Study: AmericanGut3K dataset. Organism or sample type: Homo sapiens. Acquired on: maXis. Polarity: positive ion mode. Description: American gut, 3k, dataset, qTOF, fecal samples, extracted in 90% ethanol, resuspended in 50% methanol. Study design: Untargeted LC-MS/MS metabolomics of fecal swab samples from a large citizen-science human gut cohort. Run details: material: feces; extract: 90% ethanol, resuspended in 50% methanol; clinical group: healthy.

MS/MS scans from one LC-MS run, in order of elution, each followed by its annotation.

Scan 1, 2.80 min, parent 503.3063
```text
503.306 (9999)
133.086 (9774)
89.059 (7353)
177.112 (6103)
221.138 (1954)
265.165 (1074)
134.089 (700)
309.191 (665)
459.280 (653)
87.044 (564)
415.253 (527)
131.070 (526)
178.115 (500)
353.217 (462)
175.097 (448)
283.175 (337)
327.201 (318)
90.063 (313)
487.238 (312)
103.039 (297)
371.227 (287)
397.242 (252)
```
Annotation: Peaks explained: 221.138 C10H21O5+, 177.112 C8H17O4+, 133.086 C6H13O3+, 89.059 C4H9O2+. [M+H]+ of undecaethylene glycol (C22H46O12); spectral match. OCCOCCOCCOCCOCCOCCOCCOCCOCCOCCOCCO. Class: Organic oxygen compounds > Organooxygen compounds.

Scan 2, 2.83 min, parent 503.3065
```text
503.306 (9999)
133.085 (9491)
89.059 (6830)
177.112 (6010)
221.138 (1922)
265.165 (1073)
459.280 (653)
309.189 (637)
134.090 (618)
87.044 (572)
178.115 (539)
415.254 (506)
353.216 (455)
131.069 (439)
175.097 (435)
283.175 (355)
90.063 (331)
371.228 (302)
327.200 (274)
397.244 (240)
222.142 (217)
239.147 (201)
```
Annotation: Fragments: 459.280 C20H43O11+, 265.165 C12H25O6+, 221.138 C10H21O5+, 177.112 C8H17O4+, 133.085 C6H13O3+, 89.059 C4H9O2+. undecaethylene glycol, C22H46O12, [M+H]+, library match (level 2). SMILES C(COCCOCCOCCO)OCCOCCOCCOCCOCCOCCOCCO. Belongs to Organic oxygen compounds / Organooxygen compounds.

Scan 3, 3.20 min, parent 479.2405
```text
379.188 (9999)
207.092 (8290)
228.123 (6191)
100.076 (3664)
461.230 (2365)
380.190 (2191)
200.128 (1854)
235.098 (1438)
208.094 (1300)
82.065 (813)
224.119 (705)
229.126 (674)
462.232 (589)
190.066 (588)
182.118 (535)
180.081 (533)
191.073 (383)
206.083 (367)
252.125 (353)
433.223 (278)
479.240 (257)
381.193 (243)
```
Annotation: Peaks explained: 461.230 C25H29N6O3+, 235.098 C14H11N4+, 207.092 C14H11N2+, 200.128 C10H18NO3+, 100.076 C5H10NO+, 82.065 C5H8N+. Likely formula C25H30N6O4 ([M+H]+, ion C25H31N6O4+).

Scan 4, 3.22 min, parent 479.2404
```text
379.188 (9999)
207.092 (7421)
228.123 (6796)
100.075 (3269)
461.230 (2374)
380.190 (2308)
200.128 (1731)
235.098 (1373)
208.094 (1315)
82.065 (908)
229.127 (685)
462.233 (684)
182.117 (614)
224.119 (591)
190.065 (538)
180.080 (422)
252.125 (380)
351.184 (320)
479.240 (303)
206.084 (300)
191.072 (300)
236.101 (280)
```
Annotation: Fragments: 461.230 C25H29N6O3+, 379.188 C20H23N6O2+, 207.092 C14H11N2+, 100.075 C5H10NO+. Likely formula C25H30N6O4 ([M+H]+, ion C25H31N6O4+).

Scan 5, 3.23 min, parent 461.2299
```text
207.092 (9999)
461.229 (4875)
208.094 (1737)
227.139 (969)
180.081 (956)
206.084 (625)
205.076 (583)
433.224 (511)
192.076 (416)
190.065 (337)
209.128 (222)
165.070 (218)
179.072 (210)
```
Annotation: Assigned ions: 227.139 C11H19N2O3+, 207.092 C14H11N2+, 205.076 C14H9N2+, 192.076 C9H10N3O2+, 190.065 C14H8N+, 180.081 C13H10N+. Level 3: related to the [M+H]+ ion of Pratosartan, CCCc1nc2c(n1Cc1ccc(-c3ccccc3-c3nn[nH]n3)cc1)C(=O)CCCC2, with +H2O2 (+34.0055 Da). (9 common, 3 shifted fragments) Ion C25H29N6O3+, neutral C25H28N6O3. Most simply two hydroxyls across a double bond, position undetermined. The formula is firmer than the structure. Co-elutes with 3, which gives this ion as a fragment: possibly formed in the source.

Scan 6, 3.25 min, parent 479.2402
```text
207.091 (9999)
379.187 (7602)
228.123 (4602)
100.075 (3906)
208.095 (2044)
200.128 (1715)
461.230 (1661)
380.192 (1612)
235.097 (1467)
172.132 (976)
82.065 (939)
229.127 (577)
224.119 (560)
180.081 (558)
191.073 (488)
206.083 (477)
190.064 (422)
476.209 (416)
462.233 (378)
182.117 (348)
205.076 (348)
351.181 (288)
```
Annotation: Main product ions: 461.230 C25H29N6O3+, 379.187 C20H23N6O2+, 235.097 C14H11N4+, 207.091 C14H11N2+, 200.128 C10H18NO3+, 100.075 C5H10NO+. Likely formula C25H30N6O4 ([M+H]+, ion C25H31N6O4+).

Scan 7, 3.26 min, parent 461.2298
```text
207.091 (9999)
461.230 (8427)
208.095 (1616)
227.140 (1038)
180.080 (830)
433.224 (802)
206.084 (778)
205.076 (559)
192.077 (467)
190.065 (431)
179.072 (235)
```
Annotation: Main product ions: 227.140 C11H19N2O3+, 207.091 C14H11N2+, 180.080 C13H10N+. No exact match. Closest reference: Pratosartan, CCCc1nc2c(n1Cc1ccc(-c3ccccc3-c3nn[nH]n3)cc1)C(=O)CCCC2 ([M+H]+ 427.2241), shifted by +34.0055 (+H2O2). (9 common, 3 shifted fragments) That gives C25H28N6O3 ([M+H]+). Probably two hydroxyls across a double bond; the site is not known. The formula is firmer than the structure. Possibly an in-source product of 3.

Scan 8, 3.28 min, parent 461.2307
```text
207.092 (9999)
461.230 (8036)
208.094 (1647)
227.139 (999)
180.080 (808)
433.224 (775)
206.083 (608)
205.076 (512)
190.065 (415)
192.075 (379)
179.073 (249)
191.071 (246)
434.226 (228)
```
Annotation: Assigned ions: 227.139 C11H19N2O3+, 207.092 C14H11N2+, 205.076 C14H9N2+, 180.080 C13H10N+. Level 3: related to the [M+H]+ ion of Pratosartan, CCCc1nc2c(n1Cc1ccc(-c3ccccc3-c3nn[nH]n3)cc1)C(=O)CCCC2, with +H2O2 (+34.0055 Da). (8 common, 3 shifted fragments) That gives C25H28N6O3 ([M+H]+). Likely change: two hydroxyls across a double bond. The scaffold is a hypothesis. Co-elutes with 4, which gives this ion as a fragment: possibly formed in the source.

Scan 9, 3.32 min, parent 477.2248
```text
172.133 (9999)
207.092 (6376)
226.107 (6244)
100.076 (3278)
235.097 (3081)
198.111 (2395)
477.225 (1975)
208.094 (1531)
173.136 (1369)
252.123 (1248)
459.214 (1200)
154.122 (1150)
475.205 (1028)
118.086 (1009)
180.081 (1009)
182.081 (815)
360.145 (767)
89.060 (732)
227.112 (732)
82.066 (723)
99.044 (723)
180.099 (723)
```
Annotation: Fragments: 235.097 C14H11N4+, 207.092 C14H11N2+, 172.133 C9H18NO2+, 100.076 C5H10NO+. Likely formula C25H28N6O4 ([M+H]+, ion C25H29N6O4+).

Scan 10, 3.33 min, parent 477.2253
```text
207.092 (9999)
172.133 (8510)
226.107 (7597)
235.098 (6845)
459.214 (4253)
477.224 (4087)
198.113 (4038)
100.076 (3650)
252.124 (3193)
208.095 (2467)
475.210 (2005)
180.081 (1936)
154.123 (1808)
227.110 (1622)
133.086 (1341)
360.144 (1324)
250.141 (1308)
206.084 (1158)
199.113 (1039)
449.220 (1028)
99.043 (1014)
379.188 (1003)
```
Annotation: Fragments: 459.214 C25H27N6O3+, 235.098 C14H11N4+, 207.092 C14H11N2+, 172.133 C9H18NO2+. Likely formula C25H28N6O4 ([M+H]+, ion C25H29N6O4+).

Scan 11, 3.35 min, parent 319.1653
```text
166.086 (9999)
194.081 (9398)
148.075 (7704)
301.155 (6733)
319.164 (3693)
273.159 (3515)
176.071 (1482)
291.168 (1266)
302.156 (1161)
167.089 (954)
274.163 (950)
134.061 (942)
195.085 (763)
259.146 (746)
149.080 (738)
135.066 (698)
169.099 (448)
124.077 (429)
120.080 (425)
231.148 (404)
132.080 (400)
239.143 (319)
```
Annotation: Assigned ions: 301.155 C17H21N2O3+, 194.081 C10H12NO3+, 166.086 C9H12NO2+, 148.075 C9H10NO+. Likely formula C17H22N2O4 ([M+H]+, ion C17H23N2O4+).

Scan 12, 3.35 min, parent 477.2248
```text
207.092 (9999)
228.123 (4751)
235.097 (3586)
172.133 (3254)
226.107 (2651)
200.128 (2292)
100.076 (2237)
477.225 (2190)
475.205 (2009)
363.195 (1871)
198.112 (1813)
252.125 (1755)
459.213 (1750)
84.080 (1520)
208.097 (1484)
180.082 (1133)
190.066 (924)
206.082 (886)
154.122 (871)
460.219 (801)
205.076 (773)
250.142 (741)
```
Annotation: Assigned ions: 235.097 C14H11N4+, 226.107 C11H16NO4+, 207.092 C14H11N2+, 172.133 C9H18NO2+. Likely formula C25H28N6O4 ([M+H]+, ion C25H29N6O4+).

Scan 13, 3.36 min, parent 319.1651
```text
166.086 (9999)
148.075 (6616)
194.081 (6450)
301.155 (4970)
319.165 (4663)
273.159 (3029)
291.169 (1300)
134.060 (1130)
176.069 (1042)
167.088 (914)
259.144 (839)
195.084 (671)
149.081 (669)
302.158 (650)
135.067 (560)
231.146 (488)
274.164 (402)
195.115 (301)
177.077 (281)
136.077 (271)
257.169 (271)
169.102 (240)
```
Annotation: Peaks explained: 166.086 C9H12NO2+, 148.075 C9H10NO+. Likely formula C17H22N2O4 ([M+H]+, ion C17H23N2O4+).

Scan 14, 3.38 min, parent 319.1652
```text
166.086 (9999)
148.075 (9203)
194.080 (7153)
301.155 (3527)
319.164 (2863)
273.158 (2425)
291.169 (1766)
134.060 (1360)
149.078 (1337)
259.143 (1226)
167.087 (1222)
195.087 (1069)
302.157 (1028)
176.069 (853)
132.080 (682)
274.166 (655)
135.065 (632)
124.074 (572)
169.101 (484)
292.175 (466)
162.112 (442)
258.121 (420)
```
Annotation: Likely formula C17H22N2O4 ([M+H]+, ion C17H23N2O4+).

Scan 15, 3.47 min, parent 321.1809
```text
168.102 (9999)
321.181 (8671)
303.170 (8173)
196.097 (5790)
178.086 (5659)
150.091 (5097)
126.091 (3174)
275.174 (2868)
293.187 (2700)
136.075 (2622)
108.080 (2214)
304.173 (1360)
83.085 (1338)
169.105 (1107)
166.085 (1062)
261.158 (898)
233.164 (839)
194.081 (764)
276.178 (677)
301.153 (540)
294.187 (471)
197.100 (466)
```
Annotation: Fragments: 303.170 C17H23N2O3+, 168.102 C9H14NO2+. Likely formula C17H24N2O4 ([M+H]+, ion C17H25N2O4+).

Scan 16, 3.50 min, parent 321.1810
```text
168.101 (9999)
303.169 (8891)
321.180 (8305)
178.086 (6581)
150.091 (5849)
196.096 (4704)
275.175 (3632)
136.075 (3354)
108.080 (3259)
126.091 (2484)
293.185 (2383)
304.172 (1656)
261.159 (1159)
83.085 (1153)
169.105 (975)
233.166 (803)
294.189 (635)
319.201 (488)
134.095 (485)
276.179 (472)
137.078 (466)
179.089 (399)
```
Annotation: Assigned ions: 303.169 C17H23N2O3+, 275.175 C16H23N2O2+, 196.096 C10H14NO3+, 178.086 C10H12NO2+, 168.101 C9H14NO2+, 150.091 C9H12NO+. Likely formula C17H24N2O4 ([M+H]+, ion C17H25N2O4+).

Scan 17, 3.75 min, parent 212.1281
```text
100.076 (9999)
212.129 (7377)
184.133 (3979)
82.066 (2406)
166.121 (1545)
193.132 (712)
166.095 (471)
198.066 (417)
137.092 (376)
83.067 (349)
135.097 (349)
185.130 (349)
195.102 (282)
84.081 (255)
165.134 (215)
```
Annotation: Ion formula C11H18NO3+; adduct and structure open.

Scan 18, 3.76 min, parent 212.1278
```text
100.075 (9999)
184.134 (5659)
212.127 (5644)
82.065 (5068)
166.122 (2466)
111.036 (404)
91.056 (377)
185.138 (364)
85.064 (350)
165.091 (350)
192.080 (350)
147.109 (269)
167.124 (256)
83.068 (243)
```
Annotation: Fragments: 166.122 C10H16NO+, 100.075 C5H10NO+, 82.065 C5H8N+. Ion formula C11H18NO3+; adduct and structure open.

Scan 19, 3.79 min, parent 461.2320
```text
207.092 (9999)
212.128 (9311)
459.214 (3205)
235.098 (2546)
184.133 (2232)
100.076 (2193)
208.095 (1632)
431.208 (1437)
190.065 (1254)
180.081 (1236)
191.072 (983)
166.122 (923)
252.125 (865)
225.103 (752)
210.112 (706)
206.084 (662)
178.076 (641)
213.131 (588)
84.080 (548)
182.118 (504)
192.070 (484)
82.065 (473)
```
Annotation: Assigned ions: 235.098 C14H11N4+, 212.128 C11H18NO3+, 207.092 C14H11N2+, 184.133 C10H18NO2+. Likely formula C25H28N6O3 ([M+H]+, ion C25H29N6O3+).

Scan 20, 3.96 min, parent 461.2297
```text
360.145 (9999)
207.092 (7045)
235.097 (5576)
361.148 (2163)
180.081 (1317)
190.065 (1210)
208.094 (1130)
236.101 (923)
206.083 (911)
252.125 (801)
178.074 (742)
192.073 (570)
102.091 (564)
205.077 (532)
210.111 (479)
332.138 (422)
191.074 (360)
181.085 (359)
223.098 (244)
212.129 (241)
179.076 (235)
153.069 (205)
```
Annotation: Fragments: 360.145 C20H18N5O2+, 235.097 C14H11N4+, 207.092 C14H11N2+, 190.065 C14H8N+. Likely formula C25H28N6O3 ([M+H]+, ion C25H29N6O3+). Likely class: Benzene and substituted derivatives.
